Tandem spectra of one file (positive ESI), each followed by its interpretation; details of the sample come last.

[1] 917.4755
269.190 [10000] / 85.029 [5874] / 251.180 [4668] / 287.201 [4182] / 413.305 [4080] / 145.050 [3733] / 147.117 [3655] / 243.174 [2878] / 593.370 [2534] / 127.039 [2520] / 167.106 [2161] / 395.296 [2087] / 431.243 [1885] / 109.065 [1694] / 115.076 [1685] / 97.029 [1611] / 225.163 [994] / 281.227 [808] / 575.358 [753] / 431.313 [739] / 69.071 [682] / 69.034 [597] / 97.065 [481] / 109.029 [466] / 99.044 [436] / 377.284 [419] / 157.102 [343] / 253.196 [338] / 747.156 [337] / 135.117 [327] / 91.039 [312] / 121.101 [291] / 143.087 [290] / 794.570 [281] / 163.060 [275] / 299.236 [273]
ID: Fragment formulas: 269.190 C19H25O+, 85.029 C4H5O2+. The ion is C45H73O19+. (p = 1.00). Retention 254 s.

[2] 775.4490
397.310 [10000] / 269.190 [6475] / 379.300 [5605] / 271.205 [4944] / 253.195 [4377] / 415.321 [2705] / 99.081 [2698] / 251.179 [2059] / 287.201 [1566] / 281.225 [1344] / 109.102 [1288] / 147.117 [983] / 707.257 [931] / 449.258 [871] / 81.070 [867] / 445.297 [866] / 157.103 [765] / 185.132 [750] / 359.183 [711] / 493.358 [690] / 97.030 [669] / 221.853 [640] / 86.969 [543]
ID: Fragments: 397.310 C27H41O2+, 379.300 C27H39O+, 271.205 C19H27O+, 269.190 C19H25O+. Ion C39H67O15+, likely [M+H]+ of C39H66O15; structure open. (p = 0.94). Retention 252 s.

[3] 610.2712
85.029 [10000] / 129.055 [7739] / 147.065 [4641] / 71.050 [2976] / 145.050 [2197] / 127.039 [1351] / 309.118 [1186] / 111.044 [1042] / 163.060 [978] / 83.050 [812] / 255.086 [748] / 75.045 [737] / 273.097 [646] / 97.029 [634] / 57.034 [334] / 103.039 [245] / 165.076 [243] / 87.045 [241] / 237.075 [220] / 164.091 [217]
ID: Ion C26H44NO15+, likely [M+NH4]+ of C26H40O15; structure open. (p = 1.00). Retention 253 s.

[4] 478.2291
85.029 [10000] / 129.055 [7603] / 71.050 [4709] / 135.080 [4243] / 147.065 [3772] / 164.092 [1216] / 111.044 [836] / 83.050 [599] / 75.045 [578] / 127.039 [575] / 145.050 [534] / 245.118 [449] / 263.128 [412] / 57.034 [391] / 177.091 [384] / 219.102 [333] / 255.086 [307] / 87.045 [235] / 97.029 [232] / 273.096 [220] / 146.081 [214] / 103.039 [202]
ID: Main product ions: 129.055 C6H9O3+, 85.029 C4H5O2+. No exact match. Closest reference: 2-Phenylethyl D-rutinoside, CC1OC(OCC2OC(OCCc3ccccc3)C(O)C(O)C2O)C(O)C(O)C1O ([M+NH4]+ 448.2177), shifted by +30.0106 (+CH2O). That gives C21H32O11 ([M+NH4]+). The formula is firmer than the structure. Retention 259 s.

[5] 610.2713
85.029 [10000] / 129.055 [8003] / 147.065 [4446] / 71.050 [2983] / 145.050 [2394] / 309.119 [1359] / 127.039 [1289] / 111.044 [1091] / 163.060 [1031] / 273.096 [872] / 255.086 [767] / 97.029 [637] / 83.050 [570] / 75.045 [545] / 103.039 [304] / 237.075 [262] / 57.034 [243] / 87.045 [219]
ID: Ion C26H44NO15+, likely [M+NH4]+ of C26H40O15; structure open. (p = 1.00). Retention 254 s.

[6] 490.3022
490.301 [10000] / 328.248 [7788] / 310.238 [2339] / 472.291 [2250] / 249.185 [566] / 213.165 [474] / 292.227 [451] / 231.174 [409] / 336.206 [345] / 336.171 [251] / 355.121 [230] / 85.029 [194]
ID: The ion is C24H44NO9+. (p = 0.98). Retention 252 s.

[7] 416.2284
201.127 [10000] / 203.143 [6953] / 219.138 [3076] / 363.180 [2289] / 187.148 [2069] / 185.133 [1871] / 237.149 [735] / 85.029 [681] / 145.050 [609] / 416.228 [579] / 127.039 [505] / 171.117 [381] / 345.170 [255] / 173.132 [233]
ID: Peaks explained: 363.180 C20H27O6+, 219.138 C14H19O2+, 203.143 C14H19O+, 201.127 C14H17O+. Ion C20H34NO8+, likely [M+NH4]+ of C20H30O8; structure open. Likely class: Organooxygen compounds. (p = 0.99). Retention 246 s.

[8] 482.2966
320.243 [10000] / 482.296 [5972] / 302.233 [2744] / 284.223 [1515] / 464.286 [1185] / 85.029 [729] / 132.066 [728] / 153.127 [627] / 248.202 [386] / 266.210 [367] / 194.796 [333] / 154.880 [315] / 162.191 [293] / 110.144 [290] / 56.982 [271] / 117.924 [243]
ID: The ion is C22H44NO10+. (p = 1.00). Retention 250 s.

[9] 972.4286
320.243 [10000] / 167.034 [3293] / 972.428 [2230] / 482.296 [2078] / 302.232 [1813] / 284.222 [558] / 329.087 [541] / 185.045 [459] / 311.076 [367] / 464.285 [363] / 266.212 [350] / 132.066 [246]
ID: Unknown. Retention 260 s.

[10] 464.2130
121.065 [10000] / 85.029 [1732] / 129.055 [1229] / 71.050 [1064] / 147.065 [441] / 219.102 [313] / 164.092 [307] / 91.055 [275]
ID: Ion C20H34NO11+, likely [M+NH4]+ of C20H30O11; structure open. (p = 1.00). Retention 249 s.
Structure candidates for C20H30O11 [M+NH4]+, most likely first: COc1ccccc1COC1OC(COC2OC(C)C(O)C(O)C2O)C(O)C(O)C1O (in silico): 7%; CC1OC(OCC2OC(Oc3ccc(CCO)cc3)C(O)C(O)C2O)C(O)C(O)C1O: 6%; other: 87%

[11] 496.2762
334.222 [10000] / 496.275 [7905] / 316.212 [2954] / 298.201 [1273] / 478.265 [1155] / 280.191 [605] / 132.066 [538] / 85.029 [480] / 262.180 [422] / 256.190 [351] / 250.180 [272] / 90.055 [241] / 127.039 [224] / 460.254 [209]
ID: Ion C22H42NO11+, likely [M+H]+ of C22H41NO11; structure open. Likely class: Fatty Acyls. (p = 0.95). Retention 247 s.
Structure candidates for C22H41NO11 [M+H]+, most likely first: OCCCCCCC=CCC(O)C(O)C1NC(CO)C(O)C1OC1OC(CO)C(O)C(O)C1O: 11%; other: 89%

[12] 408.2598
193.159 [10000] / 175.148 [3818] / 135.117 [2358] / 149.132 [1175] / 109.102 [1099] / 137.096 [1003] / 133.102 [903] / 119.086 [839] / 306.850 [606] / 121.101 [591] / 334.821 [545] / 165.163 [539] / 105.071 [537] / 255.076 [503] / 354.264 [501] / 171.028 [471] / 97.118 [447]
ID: Fragments: 193.159 C13H21O+, 175.148 C13H19+, 149.132 C11H17+, 135.117 C10H15+. Ion C19H38NO8+, likely [M+NH4]+ of C19H34O8; structure open. (p = 0.95). Retention 245 s.

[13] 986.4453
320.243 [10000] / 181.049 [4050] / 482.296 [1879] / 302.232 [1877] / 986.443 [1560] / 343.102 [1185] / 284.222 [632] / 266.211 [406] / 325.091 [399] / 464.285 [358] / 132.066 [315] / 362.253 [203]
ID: Unknown. Retention 261 s.

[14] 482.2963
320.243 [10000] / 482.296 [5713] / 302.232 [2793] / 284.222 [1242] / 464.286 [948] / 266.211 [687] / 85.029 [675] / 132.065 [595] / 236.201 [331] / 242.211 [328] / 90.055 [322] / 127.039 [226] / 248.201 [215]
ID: The ion is C22H44NO10+. (p = 1.00). Retention 249 s.

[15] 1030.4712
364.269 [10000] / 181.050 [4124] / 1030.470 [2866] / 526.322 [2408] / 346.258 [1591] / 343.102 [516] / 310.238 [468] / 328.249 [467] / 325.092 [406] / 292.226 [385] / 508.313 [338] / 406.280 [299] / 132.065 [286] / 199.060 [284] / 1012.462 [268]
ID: Unassigned. Retention 256 s.

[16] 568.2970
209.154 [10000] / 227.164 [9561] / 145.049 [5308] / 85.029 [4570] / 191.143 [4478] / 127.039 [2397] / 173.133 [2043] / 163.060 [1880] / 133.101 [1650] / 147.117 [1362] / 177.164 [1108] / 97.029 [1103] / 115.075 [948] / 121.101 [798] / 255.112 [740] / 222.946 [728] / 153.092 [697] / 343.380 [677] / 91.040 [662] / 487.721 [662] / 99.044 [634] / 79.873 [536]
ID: Ion C25H46NO13+, likely [M+NH4]+ of C25H42O13; structure open. (p = 0.98). Retention 246 s.

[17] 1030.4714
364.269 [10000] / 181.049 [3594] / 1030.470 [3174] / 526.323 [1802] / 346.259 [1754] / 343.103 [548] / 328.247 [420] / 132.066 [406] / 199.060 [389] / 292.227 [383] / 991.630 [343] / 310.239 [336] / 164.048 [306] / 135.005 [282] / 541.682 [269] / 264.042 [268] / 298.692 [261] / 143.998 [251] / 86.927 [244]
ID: No confident match or formula. Retention 261 s.

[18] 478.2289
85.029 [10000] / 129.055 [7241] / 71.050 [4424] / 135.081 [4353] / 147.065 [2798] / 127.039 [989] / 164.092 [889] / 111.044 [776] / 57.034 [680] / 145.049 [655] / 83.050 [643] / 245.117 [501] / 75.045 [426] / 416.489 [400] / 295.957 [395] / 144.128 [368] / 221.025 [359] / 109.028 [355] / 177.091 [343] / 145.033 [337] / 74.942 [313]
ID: Ion C21H36NO11+, likely [M+NH4]+ of C21H32O11; structure open. (p = 1.00). Retention 260 s.

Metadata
Organism or sample type: Albuca bracteata
Mass spectrometer: Orbitrap Fusion
Sample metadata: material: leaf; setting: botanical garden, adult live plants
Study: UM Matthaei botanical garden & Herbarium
